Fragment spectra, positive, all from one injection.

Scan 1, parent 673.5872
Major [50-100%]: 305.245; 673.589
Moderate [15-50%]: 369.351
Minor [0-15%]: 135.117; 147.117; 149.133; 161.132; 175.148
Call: C45H78NaO2+; most likely C45H78O2 as [M+Na]+. No structure assigned. Likely class: Steroids and steroid derivatives. Retention 29.2 min.
Fragment ions: 135.117 C10H15+ | 147.117 C11H15+ | 149.133 C11H17+ | 161.132 C12H17+ | 175.148 C13H19+ | 305.245 C18H34NaO2+ | 369.351 C27H45+ | 673.589 precursor

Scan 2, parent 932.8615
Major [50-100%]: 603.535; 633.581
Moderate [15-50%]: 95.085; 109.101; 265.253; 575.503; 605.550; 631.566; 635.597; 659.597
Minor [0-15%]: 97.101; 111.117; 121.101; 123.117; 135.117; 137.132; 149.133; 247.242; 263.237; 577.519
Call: Level 3: TG 56:2 | C59H110O6 | [M+NH4]+. Sum composition; the individual chains are not resolved. Retention 29.3 min.
Fragment ions: 95.085 C7H11+ | 97.101 C7H13+ | 109.101 C8H13+ | 111.117 C8H15+ | 121.101 C9H13+ | 123.117 C9H15+ | 135.117 C10H15+ | 137.132 C10H17+ | 149.133 C11H17+ | 247.242 C18H31+ | 263.237 C18H31O+ | 265.253 C18H33O+ | 575.503 C37H67O4+ | 577.519 C37H69O4+ | 603.535 C39H71O4+ | 605.550 C39H73O4+ | 631.566 C41H75O4+ | 633.581 C41H77O4+ | 635.597 C41H79O4+ | 659.597 C43H79O4+

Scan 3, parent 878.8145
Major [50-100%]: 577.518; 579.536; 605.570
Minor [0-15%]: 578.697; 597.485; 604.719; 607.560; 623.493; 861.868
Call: C55H108NO6+; most likely C55H104O6 as [M+NH4]+. No structure assigned. Likely class: Glycerolipids. Retention 28.9 min.
Fragment ions: 577.518 C37H69O4+ | 579.536 C37H71O4+

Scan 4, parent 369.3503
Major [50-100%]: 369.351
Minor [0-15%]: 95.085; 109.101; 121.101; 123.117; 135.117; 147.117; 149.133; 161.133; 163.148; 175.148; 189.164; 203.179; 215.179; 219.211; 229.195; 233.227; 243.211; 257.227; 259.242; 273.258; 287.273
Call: Ion formula C27H45+; adduct and structure open. Likely class: Steroids and steroid derivatives. Retention 29.0 min.
Fragment ions: 95.085 C7H11+ | 109.101 C8H13+ | 121.101 C9H13+ | 123.117 C9H15+ | 135.117 C10H15+ | 147.117 C11H15+ | 149.133 C11H17+ | 161.133 C12H17+ | 163.148 C12H19+ | 175.148 C13H19+ | 189.164 C14H21+ | 203.179 C15H23+ | 215.179 C16H23+ | 219.211 C16H27+ | 229.195 C17H25+ | 233.227 C17H29+ | 243.211 C18H27+ | 257.227 C19H29+ | 259.242 C19H31+ | 273.258 C20H33+ | 287.273 C21H35+ | 369.351 precursor

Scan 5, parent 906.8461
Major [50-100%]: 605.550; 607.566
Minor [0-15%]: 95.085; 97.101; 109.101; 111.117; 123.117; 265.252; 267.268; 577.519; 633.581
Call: triacylglycerol; TG 54:1; C57H108O6; [M+NH4]+. Only the total of carbons and double bonds is known. Retention 29.4 min.
Fragment ions: 95.085 C7H11+ | 97.101 C7H13+ | 109.101 C8H13+ | 111.117 C8H15+ | 123.117 C9H15+ | 265.252 C18H33O+ | 267.268 C18H35O+ | 577.519 C37H69O4+ | 605.550 C39H73O4+ | 607.566 C39H75O4+ | 633.581 C41H77O4+

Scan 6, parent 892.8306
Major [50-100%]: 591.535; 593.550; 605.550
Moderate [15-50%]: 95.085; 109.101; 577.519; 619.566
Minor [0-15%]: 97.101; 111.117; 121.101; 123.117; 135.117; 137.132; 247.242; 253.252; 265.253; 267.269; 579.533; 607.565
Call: [M+NH4]+ of TG 53:1, C56H106O6 (rule-based lipid annotation). Only the total of carbons and double bonds is known. Retention 29.0 min.
Fragment ions: 95.085 C7H11+ | 97.101 C7H13+ | 109.101 C8H13+ | 111.117 C8H15+ | 121.101 C9H13+ | 123.117 C9H15+ | 135.117 C10H15+ | 137.132 C10H17+ | 247.242 C18H31+ | 253.252 C17H33O+ | 265.253 C18H33O+ | 267.269 C18H35O+ | 577.519 C37H69O4+ | 579.533 C37H71O4+ | 591.535 C38H71O4+ | 593.550 C38H73O4+ | 605.550 C39H73O4+ | 607.565 C39H75O4+ | 619.566 C40H75O4+

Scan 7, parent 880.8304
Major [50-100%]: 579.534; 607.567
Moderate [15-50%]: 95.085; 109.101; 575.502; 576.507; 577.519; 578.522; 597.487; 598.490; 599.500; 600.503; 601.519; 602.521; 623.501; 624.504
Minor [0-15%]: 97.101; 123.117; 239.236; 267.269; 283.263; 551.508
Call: [M+NH4]+ of TG 52:0, C55H106O6 (rule-based lipid annotation). Sum composition; the individual chains are not resolved. Retention 29.4 min.
Fragment ions: 95.085 C7H11+ | 97.101 C7H13+ | 109.101 C8H13+ | 123.117 C9H15+ | 239.236 C16H31O+ | 267.269 C18H35O+ | 283.263 C18H35O2+ | 579.534 C37H71O4+ | 607.567 C39H75O4+

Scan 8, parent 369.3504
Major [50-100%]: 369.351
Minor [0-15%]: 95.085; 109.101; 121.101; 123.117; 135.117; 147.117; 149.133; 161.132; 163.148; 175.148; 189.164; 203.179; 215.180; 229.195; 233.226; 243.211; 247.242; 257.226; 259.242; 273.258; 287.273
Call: Ion formula C27H45+; adduct and structure open. Likely class: Steroids and steroid derivatives. Retention 29.3 min.
Fragment ions: 95.085 C7H11+ | 109.101 C8H13+ | 121.101 C9H13+ | 123.117 C9H15+ | 135.117 C10H15+ | 147.117 C11H15+ | 149.133 C11H17+ | 161.132 C12H17+ | 163.148 C12H19+ | 175.148 C13H19+ | 189.164 C14H21+ | 203.179 C15H23+ | 215.180 C16H23+ | 229.195 C17H25+ | 233.226 C17H29+ | 243.211 C18H27+ | 247.242 C18H31+ | 257.226 C19H29+ | 259.242 C19H31+ | 273.258 C20H33+ | 287.273 C21H35+ | 369.351 precursor

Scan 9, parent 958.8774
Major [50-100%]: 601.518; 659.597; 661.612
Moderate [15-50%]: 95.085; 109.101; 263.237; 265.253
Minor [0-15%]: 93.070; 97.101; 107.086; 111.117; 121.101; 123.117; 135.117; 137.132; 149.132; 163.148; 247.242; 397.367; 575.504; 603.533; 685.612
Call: Level 3: TG 58:3 | C61H112O6 | [M+NH4]+. Retention 29.3 min.
Fragment ions: 93.070 C7H9+ | 95.085 C7H11+ | 97.101 C7H13+ | 107.086 C8H11+ | 109.101 C8H13+ | 111.117 C8H15+ | 121.101 C9H13+ | 123.117 C9H15+ | 135.117 C10H15+ | 137.132 C10H17+ | 149.132 C11H17+ | 163.148 C12H19+ | 247.242 C18H31+ | 263.237 C18H31O+ | 265.253 C18H33O+ | 397.367 C25H49O3+ | 575.504 C37H67O4+ | 601.518 C39H69O4+ | 603.533 C39H71O4+ | 659.597 C43H79O4+ | 661.612 C43H81O4+ | 685.612 C45H81O4+

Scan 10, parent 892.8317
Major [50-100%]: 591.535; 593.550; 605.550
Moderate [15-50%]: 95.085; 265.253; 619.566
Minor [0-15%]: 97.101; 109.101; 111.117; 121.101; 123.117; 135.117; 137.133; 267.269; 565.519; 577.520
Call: Level 3: TG 53:1 | C56H106O6 | [M+NH4]+. Only the total of carbons and double bonds is known. Retention 28.8 min.
Fragment ions: 95.085 C7H11+ | 97.101 C7H13+ | 109.101 C8H13+ | 111.117 C8H15+ | 121.101 C9H13+ | 123.117 C9H15+ | 135.117 C10H15+ | 137.133 C10H17+ | 265.253 C18H33O+ | 267.269 C18H35O+ | 565.519 C36H69O4+ | 577.520 C37H69O4+ | 591.535 C38H71O4+ | 593.550 C38H73O4+ | 605.550 C39H73O4+ | 619.566 C40H75O4+

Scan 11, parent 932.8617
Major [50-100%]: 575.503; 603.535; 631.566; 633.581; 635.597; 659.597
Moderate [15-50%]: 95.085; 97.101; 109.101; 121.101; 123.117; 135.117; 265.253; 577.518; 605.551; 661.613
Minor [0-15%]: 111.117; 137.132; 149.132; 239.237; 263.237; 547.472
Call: [M+NH4]+ of TG 56:2, C59H110O6 (rule-based lipid annotation). Only the total of carbons and double bonds is known. Retention 29.5 min.
Fragment ions: 95.085 C7H11+ | 97.101 C7H13+ | 109.101 C8H13+ | 111.117 C8H15+ | 121.101 C9H13+ | 123.117 C9H15+ | 135.117 C10H15+ | 137.132 C10H17+ | 149.132 C11H17+ | 239.237 C16H31O+ | 263.237 C18H31O+ | 265.253 C18H33O+ | 547.472 C35H63O4+ | 575.503 C37H67O4+ | 577.518 C37H69O4+ | 603.535 C39H71O4+ | 605.551 C39H73O4+ | 631.566 C41H75O4+ | 633.581 C41H77O4+ | 635.597 C41H79O4+ | 659.597 C43H79O4+ | 661.613 C43H81O4+

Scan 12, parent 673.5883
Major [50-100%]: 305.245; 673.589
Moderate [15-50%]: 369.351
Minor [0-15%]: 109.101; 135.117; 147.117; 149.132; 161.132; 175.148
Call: C45H78NaO2+; most likely C45H78O2 as [M+Na]+. No structure assigned. Likely class: Steroids and steroid derivatives. Retention 29.0 min.
Fragment ions: 109.101 C8H13+ | 135.117 C10H15+ | 147.117 C11H15+ | 149.132 C11H17+ | 161.132 C12H17+ | 175.148 C13H19+ | 305.245 C18H34NaO2+ | 369.351 C27H45+ | 673.589 precursor

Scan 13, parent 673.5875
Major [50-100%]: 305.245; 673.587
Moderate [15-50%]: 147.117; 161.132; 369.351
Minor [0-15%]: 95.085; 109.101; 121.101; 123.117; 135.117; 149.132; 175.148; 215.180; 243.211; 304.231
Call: C45H78NaO2+; most likely C45H78O2 as [M+Na]+. No structure assigned. Likely class: Steroids and steroid derivatives. Retention 29.3 min.
Fragment ions: 95.085 C7H11+ | 109.101 C8H13+ | 121.101 C9H13+ | 123.117 C9H15+ | 135.117 C10H15+ | 147.117 C11H15+ | 149.132 C11H17+ | 161.132 C12H17+ | 175.148 C13H19+ | 215.180 C16H23+ | 243.211 C18H27+ | 305.245 C18H34NaO2+ | 369.351 C27H45+ | 673.587 precursor

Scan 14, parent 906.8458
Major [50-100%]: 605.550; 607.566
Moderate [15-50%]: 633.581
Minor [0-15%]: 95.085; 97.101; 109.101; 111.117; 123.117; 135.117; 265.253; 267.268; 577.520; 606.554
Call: [M+NH4]+ of TG 54:1, C57H108O6 (rule-based lipid annotation). Only the total of carbons and double bonds is known. Retention 29.2 min.
Fragment ions: 95.085 C7H11+ | 97.101 C7H13+ | 109.101 C8H13+ | 111.117 C8H15+ | 123.117 C9H15+ | 135.117 C10H15+ | 265.253 C18H33O+ | 267.268 C18H35O+ | 577.520 C37H69O4+ | 605.550 C39H73O4+ | 607.566 C39H75O4+ | 633.581 C41H77O4+

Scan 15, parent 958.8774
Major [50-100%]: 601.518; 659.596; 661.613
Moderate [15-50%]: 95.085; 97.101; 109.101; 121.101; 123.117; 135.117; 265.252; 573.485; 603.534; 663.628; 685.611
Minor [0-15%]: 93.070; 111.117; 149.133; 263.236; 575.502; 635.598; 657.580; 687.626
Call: Lipid: TG 58:3 (C61H112O6, [M+NH4]+). Retention 29.5 min.
Fragment ions: 93.070 C7H9+ | 95.085 C7H11+ | 97.101 C7H13+ | 109.101 C8H13+ | 111.117 C8H15+ | 121.101 C9H13+ | 123.117 C9H15+ | 135.117 C10H15+ | 149.133 C11H17+ | 263.236 C18H31O+ | 265.252 C18H33O+ | 573.485 C37H65O4+ | 575.502 C37H67O4+ | 601.518 C39H69O4+ | 603.534 C39H71O4+ | 635.598 C41H79O4+ | 657.580 C43H77O4+ | 659.596 C43H79O4+ | 661.613 C43H81O4+ | 663.628 C43H83O4+ | 685.611 C45H81O4+ | 687.626 C45H83O4+

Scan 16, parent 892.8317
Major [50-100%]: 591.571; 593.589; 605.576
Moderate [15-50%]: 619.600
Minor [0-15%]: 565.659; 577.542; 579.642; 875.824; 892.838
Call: Ion formula C56H110NO6+; adduct and structure open. Likely class: Glycerolipids. Retention 28.8 min.
Fragment ions: 579.642 C40H83O+ | 591.571 C39H75O3+ | 593.589 C39H77O3+ | 619.600 C41H79O3+ | 892.838 precursor

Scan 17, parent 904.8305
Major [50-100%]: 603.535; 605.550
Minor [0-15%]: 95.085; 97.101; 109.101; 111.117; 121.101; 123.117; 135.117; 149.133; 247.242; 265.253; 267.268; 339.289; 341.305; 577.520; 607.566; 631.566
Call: [M+NH4]+ of TG 54:2, C57H106O6 (rule-based lipid annotation). Only the total of carbons and double bonds is known. Retention 28.9 min.
Fragment ions: 95.085 C7H11+ | 97.101 C7H13+ | 109.101 C8H13+ | 111.117 C8H15+ | 121.101 C9H13+ | 123.117 C9H15+ | 135.117 C10H15+ | 149.133 C11H17+ | 247.242 C18H31+ | 265.253 C18H33O+ | 267.268 C18H35O+ | 339.289 C21H39O3+ | 341.305 C21H41O3+ | 577.520 C37H69O4+ | 603.535 C39H71O4+ | 605.550 C39H73O4+ | 607.566 C39H75O4+ | 631.566 C41H75O4+

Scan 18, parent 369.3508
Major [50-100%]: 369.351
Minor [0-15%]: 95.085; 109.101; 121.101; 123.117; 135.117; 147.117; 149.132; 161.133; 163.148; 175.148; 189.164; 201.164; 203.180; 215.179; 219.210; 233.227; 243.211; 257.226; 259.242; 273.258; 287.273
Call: Ion formula C27H45+; adduct and structure open. Likely class: Steroids and steroid derivatives. Retention 28.8 min.
Fragment ions: 95.085 C7H11+ | 109.101 C8H13+ | 121.101 C9H13+ | 123.117 C9H15+ | 135.117 C10H15+ | 147.117 C11H15+ | 149.132 C11H17+ | 161.133 C12H17+ | 163.148 C12H19+ | 175.148 C13H19+ | 189.164 C14H21+ | 201.164 C15H21+ | 203.180 C15H23+ | 215.179 C16H23+ | 219.210 C16H27+ | 233.227 C17H29+ | 243.211 C18H27+ | 257.226 C19H29+ | 259.242 C19H31+ | 273.258 C20H33+ | 287.273 C21H35+ | 369.351 precursor

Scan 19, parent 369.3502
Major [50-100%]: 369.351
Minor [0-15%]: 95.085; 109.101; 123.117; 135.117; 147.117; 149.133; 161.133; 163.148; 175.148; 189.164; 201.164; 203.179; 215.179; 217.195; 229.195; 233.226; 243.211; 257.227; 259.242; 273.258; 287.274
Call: Ion formula C27H45+; adduct and structure open. Likely class: Steroids and steroid derivatives. Retention 29.2 min.
Fragment ions: 95.085 C7H11+ | 109.101 C8H13+ | 123.117 C9H15+ | 135.117 C10H15+ | 147.117 C11H15+ | 149.133 C11H17+ | 161.133 C12H17+ | 163.148 C12H19+ | 175.148 C13H19+ | 189.164 C14H21+ | 201.164 C15H21+ | 203.179 C15H23+ | 215.179 C16H23+ | 217.195 C16H25+ | 229.195 C17H25+ | 233.226 C17H29+ | 243.211 C18H27+ | 257.227 C19H29+ | 259.242 C19H31+ | 273.258 C20H33+ | 287.274 C21H35+ | 369.351 precursor

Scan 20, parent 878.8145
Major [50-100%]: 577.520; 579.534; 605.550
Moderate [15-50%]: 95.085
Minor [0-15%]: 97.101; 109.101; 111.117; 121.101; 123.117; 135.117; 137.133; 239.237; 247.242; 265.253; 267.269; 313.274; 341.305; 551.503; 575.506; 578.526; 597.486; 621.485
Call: triacylglycerol; TG 52:1; C55H104O6; [M+NH4]+. Only the total of carbons and double bonds is known. Retention 28.9 min.
Fragment ions: 95.085 C7H11+ | 97.101 C7H13+ | 109.101 C8H13+ | 111.117 C8H15+ | 121.101 C9H13+ | 123.117 C9H15+ | 135.117 C10H15+ | 137.133 C10H17+ | 239.237 C16H31O+ | 247.242 C18H31+ | 265.253 C18H33O+ | 267.269 C18H35O+ | 313.274 C19H37O3+ | 341.305 C21H41O3+ | 551.503 C35H67O4+ | 577.520 C37H69O4+ | 579.534 C37H71O4+ | 605.550 C39H73O4+

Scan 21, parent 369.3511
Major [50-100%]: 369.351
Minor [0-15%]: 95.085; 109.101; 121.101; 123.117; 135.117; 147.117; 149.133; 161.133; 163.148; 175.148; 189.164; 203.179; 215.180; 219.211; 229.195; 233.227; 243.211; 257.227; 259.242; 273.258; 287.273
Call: Ion formula C27H45+; adduct and structure open. Likely class: Steroids and steroid derivatives. Retention 29.8 min.
Fragment ions: 95.085 C7H11+ | 109.101 C8H13+ | 121.101 C9H13+ | 123.117 C9H15+ | 135.117 C10H15+ | 147.117 C11H15+ | 149.133 C11H17+ | 161.133 C12H17+ | 163.148 C12H19+ | 175.148 C13H19+ | 189.164 C14H21+ | 203.179 C15H23+ | 215.180 C16H23+ | 219.211 C16H27+ | 229.195 C17H25+ | 233.227 C17H29+ | 243.211 C18H27+ | 257.227 C19H29+ | 259.242 C19H31+ | 273.258 C20H33+ | 287.273 C21H35+ | 369.351 precursor

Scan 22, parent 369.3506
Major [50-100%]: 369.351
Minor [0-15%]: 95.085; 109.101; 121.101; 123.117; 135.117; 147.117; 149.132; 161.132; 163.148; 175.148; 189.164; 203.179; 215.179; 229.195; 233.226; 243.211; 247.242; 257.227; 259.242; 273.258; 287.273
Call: Ion formula C27H45+; adduct and structure open. Likely class: Steroids and steroid derivatives. Retention 29.5 min.
Fragment ions: 95.085 C7H11+ | 109.101 C8H13+ | 121.101 C9H13+ | 123.117 C9H15+ | 135.117 C10H15+ | 147.117 C11H15+ | 149.132 C11H17+ | 161.132 C12H17+ | 163.148 C12H19+ | 175.148 C13H19+ | 189.164 C14H21+ | 203.179 C15H23+ | 215.179 C16H23+ | 229.195 C17H25+ | 233.226 C17H29+ | 243.211 C18H27+ | 247.242 C18H31+ | 257.227 C19H29+ | 259.242 C19H31+ | 273.258 C20H33+ | 287.273 C21H35+ | 369.351 precursor

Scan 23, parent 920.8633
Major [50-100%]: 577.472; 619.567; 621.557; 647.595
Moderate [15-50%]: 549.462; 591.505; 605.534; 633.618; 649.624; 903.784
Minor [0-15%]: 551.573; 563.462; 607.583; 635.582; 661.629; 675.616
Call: triacylglycerol; TG 55:1; C58H110O6; [M+NH4]+. Retention 29.7 min.
Fragment ions: 551.573 C37H75O2+ | 619.567 C40H75O4+ | 633.618 C42H81O3+ | 647.595 C42H79O4+ | 675.616 C43H81NO4+•

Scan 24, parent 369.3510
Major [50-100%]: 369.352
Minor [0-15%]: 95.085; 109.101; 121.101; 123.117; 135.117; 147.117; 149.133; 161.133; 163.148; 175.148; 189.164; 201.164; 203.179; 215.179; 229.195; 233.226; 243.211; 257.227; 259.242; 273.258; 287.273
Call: Ion formula C27H45+; adduct and structure open. Likely class: Steroids and steroid derivatives. Retention 29.6 min.
Fragment ions: 95.085 C7H11+ | 109.101 C8H13+ | 121.101 C9H13+ | 123.117 C9H15+ | 135.117 C10H15+ | 147.117 C11H15+ | 149.133 C11H17+ | 161.133 C12H17+ | 163.148 C12H19+ | 175.148 C13H19+ | 189.164 C14H21+ | 201.164 C15H21+ | 203.179 C15H23+ | 215.179 C16H23+ | 229.195 C17H25+ | 233.226 C17H29+ | 243.211 C18H27+ | 257.227 C19H29+ | 259.242 C19H31+ | 273.258 C20H33+ | 287.273 C21H35+ | 369.352 precursor

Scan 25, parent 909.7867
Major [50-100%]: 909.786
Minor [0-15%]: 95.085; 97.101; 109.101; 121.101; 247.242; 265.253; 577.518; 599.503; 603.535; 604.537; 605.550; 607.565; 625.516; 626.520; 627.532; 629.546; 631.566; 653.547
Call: C57H106NaO6+; most likely C57H106O6 as [M+Na]+. No structure assigned. Likely class: Glycerolipids. Retention 29.0 min.
Fragment ions: 95.085 C7H11+ | 97.101 C7H13+ | 109.101 C8H13+ | 121.101 C9H13+ | 247.242 C18H31+ | 265.253 C18H33O+ | 625.516 C39H70NaO4+ | 629.546 C39H74NaO4+ | 653.547 C41H74NaO4+ | 909.786 precursor

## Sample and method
Acquired on: LTQ Velos ETD
Sample: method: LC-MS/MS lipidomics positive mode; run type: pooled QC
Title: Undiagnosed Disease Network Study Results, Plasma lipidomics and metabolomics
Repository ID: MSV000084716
